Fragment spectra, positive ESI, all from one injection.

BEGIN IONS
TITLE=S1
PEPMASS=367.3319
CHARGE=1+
81.0701 92 C6H9+
83.0857 80 C6H11+
84.0810 72 C5H10N+
86.0602 95 C4H8NO+
95.0856 85 C7H11+
100.0758 178 C5H10NO+
114.0915 809 C6H12NO+
250.2531 340 C17H32N+
264.2684 311 C18H34N+
278.2841 287 C19H36N+
282.2790 245 C18H36NO+
294.2788 501 C19H36NO+
303.2672 99 C21H35O+
307.3103 233 C20H39N2+
331.2629 295
349.2740 96
349.3216 71 C22H41N2O+
367.3318 999 precursor
END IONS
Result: Best ion formula, uncertain: C22H43N2O2+. Retention time: 307 s.

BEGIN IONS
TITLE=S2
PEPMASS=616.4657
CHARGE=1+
85.1014 239 C6H13+
87.0443 95 C4H7O2+
89.0599 999 C4H9O2+
117.0911 71 C6H13O2+
133.0861 630 C6H13O3+
141.1641 39
177.1124 198 C8H17O4+
221.1385 42 C10H21O5+
273.2425 42 C16H33O3+
307.2144 109
308.2193 78
349.2640 48
350.2676 100
447.3474 39
459.2805 53
599.4374 72 C30H63O11+
616.4714 46
END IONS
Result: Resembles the [M+NH4]+ spectrum of Polidocanol (CCCCCCCCCCCCOCCOCCOCCOCCOCCOCCOCCOCCOCCO, m/z 600.4681); the precursor differs by +O. Formula C30H62O11, [M+NH4]+. The formula is firmer than the structure. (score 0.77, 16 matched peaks). Retention time: 308 s.

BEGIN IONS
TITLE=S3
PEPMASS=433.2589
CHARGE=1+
121.1013 142 C9H13+
135.1169 103 C10H15+
147.1170 162 C11H15+
159.1171 106 C12H15+
161.1328 92 C12H17+
173.1327 140 C13H17+
193.1225 164 C12H17O2+
281.2262 362 C21H29+
309.2209 358 C22H29O+
327.2320 999 C22H31O2+
337.2162 184 C23H29O2+
341.2482 461 C23H33O2+
355.2273 466 C23H31O3+
369.2430 156 C24H33O3+
373.2379 148 C23H33O4+
387.2535 694 C24H35O4+
401.2328 93 C24H33O5+
415.2484 769 C25H35O5+
END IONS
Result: The ion is C25H37O6+. Retention time: 308 s.

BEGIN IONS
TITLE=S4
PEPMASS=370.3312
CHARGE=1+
81.0701 36 C6H9+
83.0858 14
86.0602 16 C4H8NO+
88.0759 142 C4H10NO+
95.0856 40 C7H11+
106.0864 22 C4H12NO2+
109.1012 17 C8H13+
118.0863 40 C5H12NO2+
122.0813 55 C4H12NO3+
124.0875 12
308.2957 16 C20H38NO+
309.2980 66
322.3106 357 C21H40NO+
329.2109 38
352.3218 125 C22H42NO2+
370.3321 999 precursor
END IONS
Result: The ion is C22H44NO3+. Retention time: 310 s.
Ranked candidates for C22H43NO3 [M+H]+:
  N,N-bis(2-hydroxyethyl)octadeca-9,12-dien-1-amine oxide, CCCCCC=CCC=CCCCCCCCC[N+]([O-])(CCO)CCO, p=0.32
  none of these, p=0.68

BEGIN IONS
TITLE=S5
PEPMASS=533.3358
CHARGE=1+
98.9843 999 H4O4P+
155.0469 188 C4H12O4P+
211.1096 165 C8H20O4P+
267.1719 113 C12H28O4P+
END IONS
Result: The ion is C24H55O8P2+. Retention time: 310 s.
Ranked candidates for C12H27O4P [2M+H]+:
  Tributyl phosphate, CCCCOP(=O)(OCCCC)OCCCC, p=0.30
  Triisobutyl phosphate, CC(C)COP(=O)(OCC(C)C)OCC(C)C, p=0.09
  none of these, p=0.61

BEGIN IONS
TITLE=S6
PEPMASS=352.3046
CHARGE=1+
81.0700 31
85.1014 208 C6H13+
89.0599 999
95.0858 34
107.0704 84 C4H11O3+
133.0861 546
151.0968 98 C6H15O4+
177.1124 121
195.1229 904 C8H19O5+
334.3108 67
335.2787 264 C18H39O5+
END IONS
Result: Likely formula C18H38O5 ([M+NH4]+, ion C18H42NO5+). Retention time: 311 s.
Ranked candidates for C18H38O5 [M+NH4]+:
  2-[2-[2-(2-decoxyethoxy)ethoxy]ethoxy]ethanol, CCCCCCCCCCOCCOCCOCCOCCO, p=0.37
  2-[2-[2-[2-(8-methylnonoxy)ethoxy]ethoxy]ethoxy]ethanol, CC(C)CCCCCCCOCCOCCOCCOCCO, p=0.05
  none of these, p=0.58

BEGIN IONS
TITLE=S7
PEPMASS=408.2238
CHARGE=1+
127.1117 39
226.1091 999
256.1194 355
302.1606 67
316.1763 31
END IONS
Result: No annotation. Retention time: 311 s.

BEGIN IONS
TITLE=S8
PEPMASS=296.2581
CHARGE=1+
81.0702 500 C6H9+
83.0858 235 C6H11+
93.0700 260 C7H9+
95.0857 458 C7H11+
97.1013 154 C7H13+
107.0857 251 C8H11+
109.1013 322 C8H13+
121.1013 370 C9H13+
123.1170 209 C9H15+
135.1169 337 C10H15+
141.1275 392 C9H17O+
149.1327 163 C11H17+
153.1276 452 C10H17O+
183.1382 155 C11H19O2+
233.2268 154 C17H29+
243.2110 167 C18H27+
261.2213 354 C18H29O+
279.2318 999 C18H31O2+
END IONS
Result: The ion is C18H34NO2+. Retention time: 312 s.

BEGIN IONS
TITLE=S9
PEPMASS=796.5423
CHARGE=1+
87.0442 296 C4H7O2+
89.0599 999 C4H9O2+
121.0649 161 C8H9O+
131.0704 125 C6H11O3+
133.0860 682 C6H13O3+
147.0805 146 C10H11O+
149.0963 53 C10H13O+
165.0912 96 C10H13O2+
175.0971 78 C8H15O4+
177.1124 215 C8H17O4+
191.1066 40 C12H15O2+
233.1902 265 C16H25O+
259.2056 44 C18H27O+
277.2160 343 C18H29O2+
321.2425 60 C20H33O3+
447.3476 41
779.5165 65 C40H75O14+
796.5433 115 precursor
END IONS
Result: Likely formula C40H74O14 ([M+NH4]+, ion C40H78NO14+). Likely class: Benzene and substituted derivatives. Retention time: 312 s.
Ranked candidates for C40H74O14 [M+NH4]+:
  Triton X-100.13, CC(C)(C)CC(C)(C)c1ccc(OCCOCCOCCOCCOCCOCCOCCOCCOCCOCCOCCOCCOCCO)cc1, p=0.48
  CCCCCCCCc1ccc(OCCOCCOCCOCCOCCOCCOCCOCCOCCOCCOCCOCCOCCO)cc1, p=0.15
  none of these, p=0.37

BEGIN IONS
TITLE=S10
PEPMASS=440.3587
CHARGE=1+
85.1014 201 C6H13+
89.0599 999 C4H9O2+
133.0860 589 C6H13O3+
156.1385 35
177.1124 182 C8H17O4+
229.2165 66 C14H29O2+
239.1495 31
273.2422 31
283.1749 261 C12H27O7+
423.3321 200 C22H47O7+
END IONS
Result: Likely formula C22H46O7 ([M+NH4]+, ion C22H50NO7+). Retention time: 313 s.
Ranked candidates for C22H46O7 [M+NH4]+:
  CCCCCCCCCCOCCOCCOCCOCCOCCOCCO, p=0.45
  CC(C)CCCCCCCOCCOCCOCCOCCOCCOCCO, p=0.06
  none of these, p=0.49

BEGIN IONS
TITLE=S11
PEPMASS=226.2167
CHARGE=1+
81.0701 161 C6H9+
83.0857 335 C6H11+
93.0700 96 C7H9+
95.0856 227 C7H11+
97.0649 155 C6H9O+
97.1013 299 C7H13+
100.0758 161 C5H10NO+
107.0857 115 C8H11+
109.1013 199 C8H13+
111.0805 137 C7H11O+
111.1169 204 C8H15+
114.0915 196 C6H12NO+
121.1012 188 C9H13+
135.1169 283
149.1327 116 C11H17+
191.1795 527 C14H23+
209.1902 311 C14H25O+
226.2168 999 precursor
END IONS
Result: Best ion formula, uncertain: C14H28NO+. May be an in-source fragment. Retention time: 313 s.

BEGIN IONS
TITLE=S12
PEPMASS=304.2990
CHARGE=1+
91.0543 332 C7H7+
212.2375 207 C14H30N+
304.2996 999 precursor
END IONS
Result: The ion is C21H38N+. Retention time: 315 s.

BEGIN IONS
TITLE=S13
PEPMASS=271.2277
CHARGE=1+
81.0701 672 C6H9+
83.0858 540 C6H11+
85.1014 912 C6H13+
95.0856 838 C7H11+
97.1013 658 C7H13+
107.0856 299 C8H11+
109.1013 697 C8H13+
111.1170 369 C8H15+
113.0962 999 C7H13O+
121.1013 260 C9H13+
123.1169 346 C9H15+
127.1119 445 C8H15O+
133.1013 353 C10H13+
137.1326 259 C10H17+
161.1327 261
217.1955 661 C16H25+
235.2058 399 C16H27O+
271.2272 736 precursor
END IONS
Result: Likely formula C16H30O3 ([M+H]+, ion C16H31O3+). Retention time: 315 s.
Ranked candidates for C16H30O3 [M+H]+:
  10-keto palmitic acid, CCCCCCC(=O)CCCCCCCCC(=O)O, p=0.30
  none of these, p=0.70

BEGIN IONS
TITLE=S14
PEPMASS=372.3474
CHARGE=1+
83.0857 35 C6H11+
86.0602 15 C4H8NO+
88.0758 123 C4H10NO+
95.0856 16 C7H11+
97.1013 30 C7H13+
118.0863 44 C5H12NO2+
122.0812 65 C4H12NO3+
324.3261 357 C21H42NO+
336.3267 12
354.3372 75 C22H44NO2+
372.3476 999 precursor
END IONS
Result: The ion is C22H46NO3+. Retention time: 316 s.
Ranked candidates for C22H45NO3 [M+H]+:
  N,N-bis(2-hydroxyethyl)octadec-9-en-1-amine oxide, CCCCCCCCC=CCCCCCCCC[N+]([O-])(CCO)CCO, p=0.12
  none of these, p=0.88

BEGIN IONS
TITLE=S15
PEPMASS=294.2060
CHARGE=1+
149.0235 39
161.0963 310 C11H13O+
165.0548 148 C9H9O3+
175.1120 85 C12H15O+
179.1069 71 C11H15O2+
203.1068 383
221.1176 999 C13H17O3+
277.1796 39
END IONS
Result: The ion is C17H28NO3+. Retention time: 316 s.

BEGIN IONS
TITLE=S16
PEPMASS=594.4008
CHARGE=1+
135.0806 331 C9H11O+
175.1120 999 C12H15O+
177.1275 40
193.1226 78 C12H17O2+
233.1540 229 C15H21O2+
251.1644 351 C15H23O3+
309.2109 147
END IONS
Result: Likely formula C33H52O8 ([M+NH4]+, ion C33H56NO8+). Likely class: Benzene and substituted derivatives. Retention time: 316 s.

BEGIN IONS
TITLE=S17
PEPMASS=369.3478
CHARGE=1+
84.0810 105 C5H10N+
86.0602 86 C4H8NO+
98.0965 51 C6H12N+
99.0918 88 C5H11N2+
100.0758 182 C5H10NO+
114.0915 853 C6H12NO+
252.2687 405 C17H34N+
254.2843 79 C17H36N+
266.2842 450 C18H36N+
278.2839 67 C19H36N+
280.2997 282 C19H38N+
284.2946 291 C18H38NO+
296.2945 627 C19H38NO+
309.3260 275 C20H41N2+
310.3092 42 C20H40NO+
326.3050 66 C20H40NO2+
351.3377 68 C22H43N2O+
369.3476 999 precursor
END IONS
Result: The ion is C22H45N2O2+. Retention time: 317 s.

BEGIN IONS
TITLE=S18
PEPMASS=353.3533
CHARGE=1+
86.0602 71 C4H8NO+
100.0758 404 C5H10NO+
114.0915 816 C6H12NO+
254.2843 111 C17H36N+
268.2998 235 C18H38N+
280.2996 207 C19H38N+
310.3099 55 C20H40NO+
324.3261 606 C21H42NO+
353.3534 999 precursor
END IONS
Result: Likely formula C22H44N2O ([M+H]+, ion C22H45N2O+). Retention time: 317 s.

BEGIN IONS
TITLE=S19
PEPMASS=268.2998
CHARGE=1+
83.0858 163 C6H11+
85.1014 22 C6H13+
97.1013 126 C7H13+
111.1169 34 C8H15+
268.2998 999 precursor
END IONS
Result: The ion is C18H38N+. Retention time: 320 s.

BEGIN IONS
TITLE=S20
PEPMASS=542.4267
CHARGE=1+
85.1014 431 C6H13+
87.0442 83 C4H7O2+
89.0599 999 C4H9O2+
99.1168 38 C7H15+
103.0755 46 C5H11O2+
117.0911 41 C6H13O2+
131.0704 43 C6H11O3+
133.0860 742 C6H13O3+
177.1123 239 C8H17O4+
199.2060 45 C13H27O+
221.1388 55 C10H21O5+
243.2319 72 C15H31O2+
283.1748 41 C12H27O7+
327.2012 157 C14H31O8+
371.2279 40 C16H35O9+
447.3475 40
525.4001 98 C27H57O9+
542.4284 32 precursor
END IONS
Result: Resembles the [M+NH4]+ spectrum of Polidocanol (CCCCCCCCCCCCOCCOCCOCCOCCOCCOCCOCCOCCOCCO, m/z 600.4681); the precursor differs by -C3H6O. Ion C27H60NO9+, neutral C27H56O9. The scaffold is a hypothesis. Retention time: 320 s.

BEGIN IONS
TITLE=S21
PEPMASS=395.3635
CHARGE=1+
81.0701 53 C6H9+
83.0857 68 C6H11+
84.0810 77 C5H10N+
86.0602 88 C4H8NO+
99.0917 83 C5H11N2+
100.0758 175 C5H10NO+
114.0915 899 C6H12NO+
278.2841 359 C19H36N+
280.2998 86 C19H38N+
292.2996 395 C20H38N+
304.2997 60 C21H38N+
306.3152 298 C21H40N+
310.3101 277 C20H40NO+
322.3104 515 C21H40NO+
335.3421 272 C22H43N2+
352.3216 64 C22H42NO2+
377.3535 79 C24H45N2O+
395.3636 999 precursor
END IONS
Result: The ion is C24H47N2O2+. Retention time: 320 s.

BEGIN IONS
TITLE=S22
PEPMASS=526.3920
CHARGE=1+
85.1013 57 C6H13+
87.0442 281 C4H7O2+
89.0598 681 C4H9O2+
103.0391 999 C4H7O3+
131.0704 84 C6H11O3+
133.0860 588 C6H13O3+
147.0653 151 C6H11O4+
163.0966 77 C7H15O4+
177.1124 151 C8H17O4+
191.0915 183 C8H15O5+
195.1228 54 C8H19O5+
207.1227 73 C9H19O5+
227.2008 870 C14H27O2+
235.1180 149 C10H19O6+
283.1750 160 C12H27O7+
323.1702 77
341.1810 427 C14H29O9+
526.3977 71 precursor
END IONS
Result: Likely formula C26H52O9 ([M+NH4]+, ion C26H56NO9+). Retention time: 322 s.
Ranked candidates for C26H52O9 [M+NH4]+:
  CCCCCCCCCCCCOC(=O)COCCOCCOCCOCCOCCOCCO (in silico), p=0.12
  none of these, p=0.88

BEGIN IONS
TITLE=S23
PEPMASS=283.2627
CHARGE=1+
81.0701 792 C6H9+
83.0857 999 C6H11+
85.1014 674 C6H13+
93.0700 472 C7H9+
95.0856 861 C7H11+
97.0649 415 C6H9O+
97.1013 920 C7H13+
107.0856 556 C8H11+
109.1013 529 C8H13+
121.1013 781 C9H13+
125.0962 384 C8H13O+
135.1169 862 C10H15+
139.1118 447 C9H15O+
149.1327 759 C11H17+
153.1275 370 C10H17O+
163.1483 550
247.2421 970 C18H31+
265.2525 527 C18H33O+
END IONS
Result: The ion is C18H35O2+. Retention time: 324 s.

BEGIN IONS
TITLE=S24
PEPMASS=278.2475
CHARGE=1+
81.0701 964 C6H9+
93.0700 280 C7H9+
95.0856 995 C7H11+
107.0856 286 C8H11+
109.1013 697 C8H13+
121.1013 383 C9H13+
123.1169 431 C9H15+
135.1169 326 C10H15+
137.1326 198 C10H17+
147.1169 164 C11H15+
149.1326 264 C11H17+
161.1327 168 C12H17+
163.1483 266 C12H19+
173.1326 202
177.1639 172 C13H21+
243.2108 508 C18H27+
261.2212 999 C18H29O+
278.2475 623 precursor
END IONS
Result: The ion is C18H32NO+. Retention time: 324 s.

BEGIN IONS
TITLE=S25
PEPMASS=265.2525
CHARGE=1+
81.0701 355 C6H9+
83.0858 337 C6H11+
93.0700 133 C7H9+
95.0856 382 C7H11+
97.1013 351 C7H13+
107.0857 149 C8H11+
109.1013 269 C8H13+
111.1170 157 C8H15+
121.1013 284 C9H13+
123.1170 134 C9H15+
135.1169 293 C10H15+
137.1328 82 C10H17+
149.1327 231 C11H17+
163.1483 140 C12H19+
165.1646 71 C12H21+
177.1639 94 C13H21+
247.2421 520 C18H31+
265.2528 999 precursor
END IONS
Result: The ion is C18H33O+. Co-elutes with S23, which gives this ion as a fragment: possibly formed in the source. Retention time: 325 s.

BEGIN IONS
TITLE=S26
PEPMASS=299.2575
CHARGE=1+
81.0701 995 C6H9+
83.0857 969 C6H11+
85.1013 362 C6H13+
95.0856 877 C7H11+
97.1013 999 C7H13+
107.0856 306 C8H11+
109.1013 661 C8H13+
111.1169 519 C8H15+
113.0962 337 C7H13O+
121.1012 348 C9H13+
123.1169 515 C9H15+
133.1012 318 C10H13+
141.1274 636 C9H17O+
147.1168 272 C11H15+
245.2263 484 C18H29+
253.2525 304 C17H33O+
263.2368 408 C18H31O+
299.2595 706 precursor
END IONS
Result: The ion is C18H35O3+. Retention time: 328 s.

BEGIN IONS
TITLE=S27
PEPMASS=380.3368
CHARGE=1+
83.0857 58 C6H11+
85.1013 691 C6H13+
87.0441 51 C4H7O2+
89.0598 999
99.1169 50 C7H15+
107.0703 61 C4H11O3+
117.0910 51 C6H13O2+
131.1067 114 C7H15O2+
133.0859 172
141.1638 40
147.1016 85 C7H15O3+
177.1120 33
195.1227 323 C8H19O5+
199.2056 58 C13H27O+
229.2164 119
257.2474 61
287.2576 72 C17H35O3+
363.3108 251 C20H43O5+
END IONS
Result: 3,6,9,12-Tetraoxatetracosan-1-ol, CCCCCCCCCCCCOCCOCCOCCOCCO or a close isomer (C20H42O5, [M+NH4]+). Retention time: 328 s.
Ranked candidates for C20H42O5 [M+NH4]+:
  3,6,9,12-Tetraoxatetracosan-1-ol, CCCCCCCCCCCCOCCOCCOCCOCCO, p=0.32
  CCCCCCCCCCOCCOCCOCC(C)OCC(C)O (in silico), p=0.07
  none of these, p=0.61

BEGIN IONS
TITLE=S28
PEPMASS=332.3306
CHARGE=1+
91.0543 290 C7H7+
119.0856 30 C9H11+
214.1805 11
240.2687 194 C16H34N+
332.3310 999 precursor
END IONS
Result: Benzyl-dimethyl-tetradecylammonium, CCCCCCCCCCCCCC[N+](C)(C)Cc1ccccc1 or a close isomer (C23H42N, [M]+). Retention time: 328 s.
Ranked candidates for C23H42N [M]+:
  Benzyl-dimethyl-tetradecylammonium, CCCCCCCCCCCCCC[N+](C)(C)Cc1ccccc1, p=0.98
  none of these, p=0.02

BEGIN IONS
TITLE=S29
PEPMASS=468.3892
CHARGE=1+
85.1013 883 C6H13+
87.0441 36
89.0598 999
97.1013 36
99.1169 86 C7H15+
117.0910 82 C6H13O2+
133.0860 496
141.1637 62 C10H21+
147.1017 36
177.1122 255
195.1227 168 C8H19O5+
199.2056 143 C13H27O+
235.1540 55 C11H23O5+
253.1647 60 C11H25O6+
257.2473 168 C16H33O2+
283.1747 101 C12H27O7+
447.3474 42
451.3629 209 C24H51O7+
END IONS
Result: Likely formula C24H50O7 ([M+NH4]+, ion C24H54NO7+). Retention time: 329 s.
Ranked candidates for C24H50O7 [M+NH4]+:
  CCCCCCCCCCOCC(C)OCC(C)OCCOCCOCCOCCO (in silico), p=0.15
  none of these, p=0.85

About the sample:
Source: Amycolatopsis
Acquired on: Q-Exactive
Preparation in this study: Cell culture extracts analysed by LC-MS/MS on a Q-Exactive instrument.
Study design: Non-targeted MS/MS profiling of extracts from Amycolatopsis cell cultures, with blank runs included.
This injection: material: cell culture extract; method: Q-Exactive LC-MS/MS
Study: Amycolatopsis Extracts
Accession: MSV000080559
